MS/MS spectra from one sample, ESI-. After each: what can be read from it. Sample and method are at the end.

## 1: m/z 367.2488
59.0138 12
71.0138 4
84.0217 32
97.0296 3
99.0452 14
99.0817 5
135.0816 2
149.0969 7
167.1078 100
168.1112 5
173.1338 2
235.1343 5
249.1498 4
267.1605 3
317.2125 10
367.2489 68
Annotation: Likely formula C21H36O5 ([M-H]-, ion C21H35O5-). CE 27.5.
Annotated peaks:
59.0138 C2H3O2-
99.0452 C5H7O2-
99.0817 C6H11O-
149.0969 C10H13O-
167.1078 C10H15O2-
235.1343 C14H19O3-
317.2125 C20H29O3- (CH6O2 lost)
367.2489 C21H35O5- (precursor)

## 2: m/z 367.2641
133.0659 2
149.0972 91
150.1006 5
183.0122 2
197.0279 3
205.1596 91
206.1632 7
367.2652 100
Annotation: Likely formula C25H36O2 ([M-H]-, ion C25H35O2-). CE 27.5.
Annotated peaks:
149.0972 C10H13O-
205.1596 C14H21O-
367.2652 C25H35O2- (precursor)
Structure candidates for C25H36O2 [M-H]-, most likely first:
CC(C)(C)CC(C)(C)c1ccc(O)c(Cc2cc(C(C)(C)C)ccc2O)c1 (in silico) 18%
CC(C)(C)c1cc(Cc2cccc(C(C)(C)C)c2O)c(O)c(C(C)(C)C)c1 4%
CC(C)(C)c1ccc(O)c(Cc2cc(C(C)(C)C)cc(C(C)(C)C)c2O)c1 (in silico) 3%
none of these 75%

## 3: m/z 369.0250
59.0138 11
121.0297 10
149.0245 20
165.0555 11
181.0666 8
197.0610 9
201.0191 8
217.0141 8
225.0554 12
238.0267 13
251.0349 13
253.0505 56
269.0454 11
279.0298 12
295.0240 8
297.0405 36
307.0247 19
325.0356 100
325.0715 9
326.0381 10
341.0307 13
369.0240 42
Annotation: Likely formula C18H10O9 ([M-H]-, ion C18H9O9-). CE 27.5.
Annotated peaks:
253.0505 C15H9O4-
269.0454 C15H9O5- (C3O4 lost)
297.0405 C16H9O6- (C2O3 lost)
325.0356 C17H9O7- (CO2 lost)
341.0307 C17H9O8- (CO lost)
369.0240 C18H9O9- (precursor)
Structure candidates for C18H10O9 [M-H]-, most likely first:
O=C1C=CC2(CC(O)OC3=C2C(=O)c2oc4cc(O)c(O)cc4c2C3=O)O1 8%
Variegatorubin, O=C1C=c2oc(O)c(-c3oc(O)c(-c4ccc(O)c(O)c4)c3O)c2=CC1=O 8%
O=C1OC(=C2C(=O)Oc3c2ccc(O)c3O)C(O)=C1c1ccc(O)c(O)c1 5%
none of these 79%

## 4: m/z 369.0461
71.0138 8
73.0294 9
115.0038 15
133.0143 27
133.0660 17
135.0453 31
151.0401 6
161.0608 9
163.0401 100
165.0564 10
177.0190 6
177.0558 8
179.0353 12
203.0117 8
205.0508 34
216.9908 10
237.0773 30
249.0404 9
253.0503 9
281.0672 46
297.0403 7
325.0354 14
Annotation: Likely formula C15H14O11 ([M-H]-, ion C15H13O11-). CE 27.5.
Annotated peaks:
71.0138 C3H3O2-
73.0294 C3H5O2-
115.0038 C4H3O4-
133.0143 C4H5O5-
133.0660 C9H9O-
135.0453 C8H7O2-
151.0401 C8H7O3-
161.0608 C10H9O2-
163.0401 C9H7O3-
165.0564 C9H9O3-
177.0190 C9H5O4-
177.0558 C10H9O3-
179.0353 C9H7O4-
205.0508 C11H9O4-
237.0773 C12H13O5-
249.0404 C12H9O6-
281.0672 C13H13O7- (C2O4 lost)
Structure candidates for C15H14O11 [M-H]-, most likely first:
COC(=O)CC(C(=O)O)C1c2c(cc(O)c(O)c2O)C(=O)OC1C(=O)O 14%
COC(=O)C(CC(=O)O)C1c2c(cc(O)c(O)c2O)C(=O)OC1C(=O)O 5%
none of these 81%

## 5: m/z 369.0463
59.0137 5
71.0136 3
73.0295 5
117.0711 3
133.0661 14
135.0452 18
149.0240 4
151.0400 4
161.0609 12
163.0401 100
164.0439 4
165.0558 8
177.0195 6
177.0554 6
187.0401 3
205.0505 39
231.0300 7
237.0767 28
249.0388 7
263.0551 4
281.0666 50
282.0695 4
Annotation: Likely formula C15H14O11 ([M-H]-, ion C15H13O11-). CE 27.5.
Annotated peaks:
59.0137 C2H3O2-
73.0295 C3H5O2-
133.0661 C9H9O-
135.0452 C8H7O2-
149.0240 C8H5O3-
161.0609 C10H9O2-
163.0401 C9H7O3-
165.0558 C9H9O3-
177.0195 C9H5O4-
177.0554 C10H9O3-
205.0505 C11H9O4-
231.0300 C12H7O5-
237.0767 C12H13O5-
281.0666 C13H13O7- (C2O4 lost)
Structure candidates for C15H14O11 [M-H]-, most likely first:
COC(=O)CC(C(=O)O)C1c2c(cc(O)c(O)c2O)C(=O)OC1C(=O)O 14%
COC(=O)C(CC(=O)O)C1c2c(cc(O)c(O)c2O)C(=O)OC1C(=O)O 5%
none of these 81%

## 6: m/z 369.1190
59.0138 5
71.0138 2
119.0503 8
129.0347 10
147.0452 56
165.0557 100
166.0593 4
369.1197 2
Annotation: Likely formula C17H22O9 ([M-H]-, ion C17H21O9-). CE 27.5.
Annotated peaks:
59.0138 C2H3O2-
119.0503 C8H7O-
129.0347 C9H5O-
147.0452 C9H7O2-
165.0557 C9H9O3-
369.1197 C17H21O9- (precursor)

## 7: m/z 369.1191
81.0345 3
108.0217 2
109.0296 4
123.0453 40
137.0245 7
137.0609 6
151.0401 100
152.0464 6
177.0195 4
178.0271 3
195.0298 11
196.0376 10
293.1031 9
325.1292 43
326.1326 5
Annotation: Likely formula C17H22O9 ([M-H]-, ion C17H21O9-). CE 27.5.
Annotated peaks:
123.0453 C7H7O2-
137.0245 C7H5O3-
137.0609 C8H9O2-
151.0401 C8H7O3-
177.0195 C9H5O4-
195.0298 C9H7O5-
196.0376 C9H8O5-•
293.1031 C15H17O6- (C2H4O3 lost)
325.1292 C16H21O7- (CO2 lost)

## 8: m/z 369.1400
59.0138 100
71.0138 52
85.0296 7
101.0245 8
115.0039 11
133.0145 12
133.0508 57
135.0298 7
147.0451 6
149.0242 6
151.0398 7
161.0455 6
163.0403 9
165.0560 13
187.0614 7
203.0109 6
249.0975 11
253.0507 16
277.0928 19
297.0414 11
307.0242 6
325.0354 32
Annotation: The ion is C14H25O11-. CE 27.5.
Annotated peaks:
59.0138 C2H3O2-
71.0138 C3H3O2-
85.0296 C4H5O2-
101.0245 C4H5O3-
115.0039 C4H3O4-
133.0145 C4H5O5-
133.0508 C5H9O4-
135.0298 C4H7O5-
147.0451 C9H7O2-
149.0242 C8H5O3-
151.0398 C8H7O3-
161.0455 C6H9O5-
163.0403 C9H7O3-
165.0560 C9H9O3-
187.0614 C8H11O5-
277.0928 C11H17O8- (C3H8O3 lost)

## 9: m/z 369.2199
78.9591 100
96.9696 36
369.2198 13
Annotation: Likely formula C20H35O4P ([M-H]-, ion C20H34O4P-). Class: Prenol lipids. CE 27.5.
Annotated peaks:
78.9591 O3P-
96.9696 H2O4P-
369.2198 C20H34O4P- (precursor)
Structure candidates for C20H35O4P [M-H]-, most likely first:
CC(C)=CCCC(C)=CCCC(C)=CCCC(C)=CCOP(=O)(O)O 25%
C=C1CCC2C(C)(C)CCCC2(C)C1CCC(C)=CCOP(=O)(O)O (in silico) 3%
none of these 72%

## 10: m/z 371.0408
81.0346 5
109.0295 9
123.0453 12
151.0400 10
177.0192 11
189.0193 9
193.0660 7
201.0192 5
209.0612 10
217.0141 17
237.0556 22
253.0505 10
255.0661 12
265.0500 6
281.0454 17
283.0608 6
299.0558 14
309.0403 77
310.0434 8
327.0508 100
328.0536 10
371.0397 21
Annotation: Likely formula C18H12O9 ([M-H]-, ion C18H11O9-). CE 27.5.
Annotated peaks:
109.0295 C6H5O2-
177.0192 C9H5O4-
193.0660 C14H9O-
209.0612 C14H9O2-
237.0556 C15H9O3-
253.0505 C15H9O4-
255.0661 C15H11O4-
281.0454 C16H9O5- (C2H2O4 lost)
299.0558 C16H11O6- (C2O3 lost)
309.0403 C17H9O6- (CH2O3 lost)
327.0508 C17H11O7- (CO2 lost)
371.0397 C18H11O9- (precursor)

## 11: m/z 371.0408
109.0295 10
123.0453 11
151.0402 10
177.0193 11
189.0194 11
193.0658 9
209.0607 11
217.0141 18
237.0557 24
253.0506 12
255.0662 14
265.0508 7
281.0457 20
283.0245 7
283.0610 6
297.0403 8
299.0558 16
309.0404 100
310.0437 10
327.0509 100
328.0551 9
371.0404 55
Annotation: Likely formula C18H12O9 ([M-H]-, ion C18H11O9-). CE 27.5.
Annotated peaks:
109.0295 C6H5O2-
177.0193 C9H5O4-
193.0658 C14H9O-
209.0607 C14H9O2-
237.0557 C15H9O3-
253.0506 C15H9O4-
255.0662 C15H11O4-
265.0508 C16H9O4-
281.0457 C16H9O5- (C2H2O4 lost)
283.0610 C16H11O5- (C2O4 lost)
297.0403 C16H9O6- (C2H2O3 lost)
309.0404 C17H9O6- (CH2O3 lost)
327.0509 C17H11O7- (CO2 lost)
371.0404 C18H11O9- (precursor)

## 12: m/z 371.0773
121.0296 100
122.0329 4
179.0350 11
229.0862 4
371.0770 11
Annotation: Likely formula C19H16O8 ([M-H]-, ion C19H15O8-). CE 27.5.
Annotated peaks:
121.0296 C7H5O2-
179.0350 C9H7O4-
371.0770 C19H15O8- (precursor)

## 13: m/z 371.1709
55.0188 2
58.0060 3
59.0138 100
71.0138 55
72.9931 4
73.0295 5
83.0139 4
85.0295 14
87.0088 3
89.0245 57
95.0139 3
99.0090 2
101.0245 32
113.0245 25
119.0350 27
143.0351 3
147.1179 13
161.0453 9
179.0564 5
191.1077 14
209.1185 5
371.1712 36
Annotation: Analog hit: Hydroxytyrosol 1-O-glucoside | OCC1OC(OCCc2ccc(O)c(O)c2)C(O)C(O)C1O | [M-H]- | delta +56.0626 | +C4H8. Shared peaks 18, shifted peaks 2. Formula C18H28O8, [M-H]-. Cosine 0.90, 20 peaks. CE 27.5.
Annotated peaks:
55.0188 C3H3O-
59.0138 C2H3O2-
71.0138 C3H3O2-
72.9931 C2HO3-
73.0295 C3H5O2-
83.0139 C4H3O2-
85.0295 C4H5O2-
87.0088 C3H3O3-
89.0245 C3H5O3-
95.0139 C5H3O2-
101.0245 C4H5O3-
113.0245 C5H5O3-
119.0350 C4H7O4-
143.0351 C6H7O4-
161.0453 C6H9O5-
179.0564 C6H11O6-
191.1077 C12H15O2-
209.1185 C12H17O3-
371.1712 C18H27O8- (precursor)

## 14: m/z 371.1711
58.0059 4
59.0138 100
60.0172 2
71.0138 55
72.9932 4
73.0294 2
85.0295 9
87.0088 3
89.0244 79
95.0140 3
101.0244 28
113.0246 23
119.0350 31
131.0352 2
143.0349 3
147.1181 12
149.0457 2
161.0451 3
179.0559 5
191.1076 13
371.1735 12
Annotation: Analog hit: Benzenepentanoic acid, beta-(hexopyranosyloxy)- | O=C(O)CC(CCc1ccccc1)OC1OC(CO)C(O)C(O)C1O | [M-H]- | delta +16.0313 | +CH4. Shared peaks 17, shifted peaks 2. Ion C18H27O8-, neutral C18H28O8. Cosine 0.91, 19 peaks. CE 27.5.
Annotated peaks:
59.0138 C2H3O2-
71.0138 C3H3O2-
72.9932 C2HO3-
73.0294 C3H5O2-
85.0295 C4H5O2-
87.0088 C3H3O3-
89.0244 C3H5O3-
95.0140 C5H3O2-
101.0244 C4H5O3-
113.0246 C5H5O3-
119.0350 C4H7O4-
131.0352 C5H7O4-
143.0349 C6H7O4-
149.0457 C5H9O5-
161.0451 C6H9O5-
179.0559 C6H11O6-
191.1076 C12H15O2-
371.1735 C18H27O8- (precursor)

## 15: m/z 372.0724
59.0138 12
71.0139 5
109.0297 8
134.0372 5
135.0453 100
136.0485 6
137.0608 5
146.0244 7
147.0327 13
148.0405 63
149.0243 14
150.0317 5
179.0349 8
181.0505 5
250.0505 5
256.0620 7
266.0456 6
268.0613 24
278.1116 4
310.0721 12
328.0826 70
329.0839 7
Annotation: Likely formula C18H15NO8 ([M-H]-, ion C18H14NO8-). CE 27.5.
Annotated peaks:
59.0138 C2H3O2-
71.0139 C3H3O2-
109.0297 C6H5O2-
135.0453 C8H7O2-
137.0608 C8H9O2-
147.0327 C8H5NO2-•
148.0405 C8H6NO2-
149.0243 C8H5O3-
179.0349 C9H7O4-
181.0505 C9H9O4-
256.0620 C14H10NO4-
266.0456 C15H8NO4-
268.0613 C15H10NO4-
310.0721 C17H12NO5- (CH2O3 lost)
328.0826 C17H14NO6- (CO2 lost)

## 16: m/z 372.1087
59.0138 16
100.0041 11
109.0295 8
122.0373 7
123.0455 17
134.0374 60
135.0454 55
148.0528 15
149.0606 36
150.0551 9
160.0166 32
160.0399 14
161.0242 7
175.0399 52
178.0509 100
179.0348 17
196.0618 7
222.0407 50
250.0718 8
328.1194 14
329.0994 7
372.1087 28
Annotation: The ion is C19H18NO7-. CE 27.5.
Annotated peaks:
59.0138 C2H3O2-
100.0041 C3H2NO3-
109.0295 C6H5O2-
123.0455 C7H7O2-
134.0374 C8H6O2-•
135.0454 C8H7O2-
148.0528 C9H8O2-•
149.0606 C9H9O2-
160.0399 C9H6NO2-
161.0242 C9H5O3-
175.0399 C10H7O3-
178.0509 C9H8NO3-
179.0348 C9H7O4-
196.0618 C9H10NO4-
222.0407 C10H8NO5-
250.0718 C12H12NO5-
328.1194 C18H18NO5- (CO2 lost)
372.1087 C19H18NO7- (precursor)

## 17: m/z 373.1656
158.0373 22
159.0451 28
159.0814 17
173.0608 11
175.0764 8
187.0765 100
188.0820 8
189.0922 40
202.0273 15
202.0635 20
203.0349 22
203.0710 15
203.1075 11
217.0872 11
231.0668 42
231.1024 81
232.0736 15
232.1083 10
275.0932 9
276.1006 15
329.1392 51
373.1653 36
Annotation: Likely formula C21H26O6 ([M-H]-, ion C21H25O6-). CE 27.5.
Annotated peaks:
158.0373 C10H6O2-•
159.0451 C10H7O2-
159.0814 C11H11O-
173.0608 C11H9O2-
175.0764 C11H11O2-
187.0765 C12H11O2-
189.0922 C12H13O2-
202.0273 C11H6O4-•
202.0635 C12H10O3-•
203.0349 C11H7O4-
203.0710 C12H11O3-
203.1075 C13H15O2-
217.0872 C13H13O3-
231.0668 C13H11O4-
231.1024 C14H15O3-
275.0932 C15H15O5- (C6H10O lost)
276.1006 C15H16O5-•
373.1653 C21H25O6- (precursor)

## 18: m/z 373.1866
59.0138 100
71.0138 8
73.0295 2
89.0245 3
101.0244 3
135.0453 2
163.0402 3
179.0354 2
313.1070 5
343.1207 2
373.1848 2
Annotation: Likely formula C18H30O8 ([M-H]-, ion C18H29O8-). CE 27.5.
Annotated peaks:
59.0138 C2H3O2-
71.0138 C3H3O2-
373.1848 C18H29O8- (precursor)

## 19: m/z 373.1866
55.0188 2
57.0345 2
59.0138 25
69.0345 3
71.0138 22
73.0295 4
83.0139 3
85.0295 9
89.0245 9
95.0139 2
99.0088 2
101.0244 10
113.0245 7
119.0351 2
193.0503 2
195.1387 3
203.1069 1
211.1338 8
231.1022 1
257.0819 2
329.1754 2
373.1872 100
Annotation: Formula C18H30O8, ion [M-H]-. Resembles 2-[2-[(Z)-pent-2-enyl]-3-[3,4,5-trihydroxy-6-(hydroxymethyl)oxan-2-yl]oxycyclopentyl]acetic acid (CCC=CCC1C(CC(=O)O)CCC1OC1OC(CO)C(O)C(O)C1O) but not peak for peak; possibly an isomer. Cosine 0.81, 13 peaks. CE 27.5.
Annotated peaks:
55.0188 C3H3O-
57.0345 C3H5O-
59.0138 C2H3O2-
71.0138 C3H3O2-
73.0295 C3H5O2-
83.0139 C4H3O2-
85.0295 C4H5O2-
89.0245 C3H5O3-
95.0139 C5H3O2-
101.0244 C4H5O3-
113.0245 C5H5O3-
119.0351 C4H7O4-
211.1338 C12H19O3-
373.1872 C18H29O8- (precursor)

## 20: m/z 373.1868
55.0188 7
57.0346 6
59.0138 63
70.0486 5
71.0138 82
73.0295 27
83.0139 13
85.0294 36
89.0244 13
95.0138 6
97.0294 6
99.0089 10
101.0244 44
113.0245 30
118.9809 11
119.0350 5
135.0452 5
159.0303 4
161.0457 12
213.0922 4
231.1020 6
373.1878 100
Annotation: Tentative: 2-[2-[(Z)-pent-2-enyl]-3-[3,4,5-trihydroxy-6-(hydroxymethyl)oxan-2-yl]oxycyclopentyl]acetic acid (C18H30O8, [M-H]-), O1C(CO)C(O)C(O)C(O)C1OC1CCC(CC(=O)O)C1CC=CCC, or a close isomer. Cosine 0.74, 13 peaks. CE 27.5.
Annotated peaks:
55.0188 C3H3O-
57.0346 C3H5O-
59.0138 C2H3O2-
71.0138 C3H3O2-
73.0295 C3H5O2-
83.0139 C4H3O2-
85.0294 C4H5O2-
89.0244 C3H5O3-
95.0138 C5H3O2-
101.0244 C4H5O3-
113.0245 C5H5O3-
119.0350 C4H7O4-
373.1878 C18H29O8- (precursor)

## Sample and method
Source given for the study: Adiantum capillus-veneris
Mass spectrometer: Q Exactive
Title: Reference metabolome of Adiantum capillus-veneris, several tissues, redundant spectra removed
